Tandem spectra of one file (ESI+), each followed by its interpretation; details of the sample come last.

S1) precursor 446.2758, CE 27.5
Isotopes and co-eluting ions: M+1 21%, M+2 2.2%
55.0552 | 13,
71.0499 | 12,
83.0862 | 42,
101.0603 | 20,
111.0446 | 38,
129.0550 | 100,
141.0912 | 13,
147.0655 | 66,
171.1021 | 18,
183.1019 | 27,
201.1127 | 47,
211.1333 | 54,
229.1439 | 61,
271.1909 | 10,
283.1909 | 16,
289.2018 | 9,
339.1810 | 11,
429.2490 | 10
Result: The ion is C22H40NO8+. Estimated probability 0.92. Retention time: 19.1 min.
Peaks:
  429.2490 C22H37O8+ (loss of NH3)
  289.2018 C15H29O5+ (loss of C7H11NO3)
  283.1909 C16H27O4+ (loss of C6H13NO4)
  271.1909 C15H27O4+ (loss of C7H13NO4)
  229.1439 C12H21O4+
  211.1333 C12H19O3+
  201.1127 C10H17O4+
  183.1019 C10H15O3+
  171.1021 C9H15O3+
  147.0655 C6H11O4+
  141.0912 C8H13O2+
  129.0550 C6H9O3+
  111.0446 C6H7O2+
  101.0603 C5H9O2+
  83.0862 C6H11+
  71.0499 C4H7O+
  55.0552 C4H7+

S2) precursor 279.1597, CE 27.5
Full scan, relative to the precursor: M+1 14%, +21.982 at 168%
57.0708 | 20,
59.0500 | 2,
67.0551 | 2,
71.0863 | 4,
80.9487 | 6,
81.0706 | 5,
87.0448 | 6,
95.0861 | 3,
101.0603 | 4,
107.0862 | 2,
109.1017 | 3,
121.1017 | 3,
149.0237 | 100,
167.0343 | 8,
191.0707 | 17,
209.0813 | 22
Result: Likely formula C16H22O4 ([M+H]+, ion C16H23O4+). Likely class: Benzene and substituted derivatives. Estimated probability 0.97. Retention time: 19.1 min.
Peaks:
  209.0813 C11H13O4+ (loss of C5H10)
  191.0707 C11H11O3+ (loss of C5H12O)
  167.0343 C8H7O4+ (loss of C8H16)
  149.0237 C8H5O3+ (loss of C8H18O)
  87.0448 C4H7O2+ (loss of C12H16O2)
  81.0706 C6H9+ (loss of C10H14O4)
  57.0708 C4H9+
Chance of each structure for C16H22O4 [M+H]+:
  2-O-pentan-2-yl 1-O-propyl benzene-1,2-dicarboxylate, CCCOC(=O)c1ccccc1C(=O)OC(C)CCC, p=6%
  Dibutyl phthalate, CCCCOC(=O)c1ccccc1C(=O)OCCCC, p=4%
  Diisobutyl phthalate, CC(C)COC(=O)c1ccccc1C(=O)OCC(C)C, p=3%
  none of these, p=87%

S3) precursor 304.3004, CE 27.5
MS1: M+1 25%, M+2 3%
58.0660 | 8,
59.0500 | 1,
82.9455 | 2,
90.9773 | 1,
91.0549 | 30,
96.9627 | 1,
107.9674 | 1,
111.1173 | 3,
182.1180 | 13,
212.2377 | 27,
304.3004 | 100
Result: Benzododecinium, CCCCCCCCCCCC[N+](C)(C)Cc1ccccc1 or a close isomer (C21H38N, [M]+). Estimated probability 0.99. Retention time: 19.1 min.
Peaks:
  304.3004 C21H38N+ precursor
  212.2377 C14H30N+ (loss of C7H8)
  111.1173 C8H15+ (loss of C13H23N)
  91.0549 C7H7+
  58.0660 C3H8N+
Chance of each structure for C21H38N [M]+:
  Benzododecinium, CCCCCCCCCCCC[N+](C)(C)Cc1ccccc1, p=99%
  none of these, p=1%

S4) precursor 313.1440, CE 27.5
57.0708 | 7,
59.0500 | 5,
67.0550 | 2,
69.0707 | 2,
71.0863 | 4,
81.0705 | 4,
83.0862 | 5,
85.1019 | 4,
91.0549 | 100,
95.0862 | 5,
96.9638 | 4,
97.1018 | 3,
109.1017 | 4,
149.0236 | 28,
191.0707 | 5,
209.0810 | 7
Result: Benzyl butyl phthalate, CCCCOC(=O)c1ccccc1C(=O)OCc1ccccc1 or a close isomer (C19H20O4, [M+H]+). Likely class: Benzene and substituted derivatives. Estimated probability 0.90. Retention time: 19.1 min.
Peaks:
  209.0810 C11H13O4+ (loss of C8H8)
  191.0707 C11H11O3+ (loss of C8H10O)
  149.0236 C8H5O3+ (loss of C11H16O)
  109.1017 C8H13+
  95.0862 C7H11+
  91.0549 C7H7+
  85.1019 C6H13+
  83.0862 C6H11+
  81.0705 C6H9+
  71.0863 C5H11+
  59.0500 C3H7O+
  57.0708 C4H9+
Chance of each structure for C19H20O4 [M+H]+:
  Benzyl butyl phthalate, CCCCOC(=O)c1ccccc1C(=O)OCc1ccccc1, p=90%
  none of these, p=10%

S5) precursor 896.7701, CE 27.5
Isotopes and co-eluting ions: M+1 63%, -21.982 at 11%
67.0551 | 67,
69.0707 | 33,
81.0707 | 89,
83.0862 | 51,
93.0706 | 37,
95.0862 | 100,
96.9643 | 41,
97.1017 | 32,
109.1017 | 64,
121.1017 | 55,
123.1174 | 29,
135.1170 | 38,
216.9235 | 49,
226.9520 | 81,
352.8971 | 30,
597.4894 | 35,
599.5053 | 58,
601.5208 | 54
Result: Lipid: TG 54:6 (C57H98O6, [M+NH4]+). Retention time: 19.1 min.
Peaks:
  601.5208 C39H69O4+
  599.5053 C39H67O4+
  597.4894 C39H65O4+
  135.1170 C10H15+
  123.1174 C9H15+
  121.1017 C9H13+
  109.1017 C8H13+
  97.1017 C7H13+
  95.0862 C7H11+
  93.0706 C7H9+
  83.0862 C6H11+
  81.0707 C6H9+
  69.0707 C5H9+
  67.0551 C5H7+

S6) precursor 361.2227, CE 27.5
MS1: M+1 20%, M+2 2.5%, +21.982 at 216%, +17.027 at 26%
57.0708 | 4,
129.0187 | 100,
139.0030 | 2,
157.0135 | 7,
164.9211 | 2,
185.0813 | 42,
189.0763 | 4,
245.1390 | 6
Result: [M+H]+ of Tributyl citrate (C18H32O7); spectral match. CCCCOC(=O)CC(O)(CC(=O)OCCCC)C(=O)OCCCC. Compound class: Carboxylic acids and derivatives. Retention time: 19.2 min.
Peaks:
  185.0813 C9H13O4+ (loss of C9H20O3)
  157.0135 C6H5O5+
  129.0187 C5H5O4+
  57.0708 C4H9+

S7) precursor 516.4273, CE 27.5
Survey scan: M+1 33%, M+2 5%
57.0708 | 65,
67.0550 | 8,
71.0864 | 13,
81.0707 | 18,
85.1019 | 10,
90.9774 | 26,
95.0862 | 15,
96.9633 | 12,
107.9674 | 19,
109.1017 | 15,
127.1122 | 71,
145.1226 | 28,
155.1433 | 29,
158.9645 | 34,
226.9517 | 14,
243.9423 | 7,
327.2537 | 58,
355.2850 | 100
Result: Likely formula C29H54O6 ([M+NH4]+, ion C29H58NO6+). Likely class: Glycerolipids. Estimated probability 0.98. Retention time: 19.2 min.
Peaks:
  355.2850 C21H39O4+ (loss of C8H19NO2)
  327.2537 C19H35O4+ (loss of C10H23NO2)
  155.1433 C10H19O+
  145.1226 C8H17O2+
  127.1122 C8H15O+
  109.1017 C8H13+
  95.0862 C7H11+
  85.1019 C6H13+
  81.0707 C6H9+
  71.0864 C5H11+
  67.0550 C5H7+
  57.0708 C4H9+

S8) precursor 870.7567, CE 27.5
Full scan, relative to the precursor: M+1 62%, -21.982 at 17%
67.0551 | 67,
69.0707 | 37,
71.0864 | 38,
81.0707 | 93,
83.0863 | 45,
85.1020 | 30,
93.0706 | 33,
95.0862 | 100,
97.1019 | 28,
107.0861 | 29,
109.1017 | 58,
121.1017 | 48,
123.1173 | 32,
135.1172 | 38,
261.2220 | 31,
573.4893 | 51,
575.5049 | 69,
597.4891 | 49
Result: Lipid: TG 52:5 (C55H96O6, [M+NH4]+). Retention time: 19.2 min.
Peaks:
  597.4891 C39H65O4+
  575.5049 C37H67O4+
  573.4893 C37H65O4+
  261.2220 C18H29O+
  135.1172 C10H15+
  123.1173 C9H15+
  121.1017 C9H13+
  109.1017 C8H13+
  107.0861 C8H11+
  97.1019 C7H13+
  95.0862 C7H11+
  93.0706 C7H9+
  85.1020 C6H13+
  83.0863 C6H11+
  81.0707 C6H9+
  71.0864 C5H11+
  69.0707 C5H9+
  67.0551 C5H7+

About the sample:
Sample origin: Homo sapiens
Instrument: Thermo Q Exactive Orbitrap
Study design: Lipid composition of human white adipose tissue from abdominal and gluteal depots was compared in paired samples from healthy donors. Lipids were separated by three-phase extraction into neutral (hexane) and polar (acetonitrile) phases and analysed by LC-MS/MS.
Clinical group: healthy
Material: adipose tissue
Extract: acetonitrile phase (polar lipids)
Run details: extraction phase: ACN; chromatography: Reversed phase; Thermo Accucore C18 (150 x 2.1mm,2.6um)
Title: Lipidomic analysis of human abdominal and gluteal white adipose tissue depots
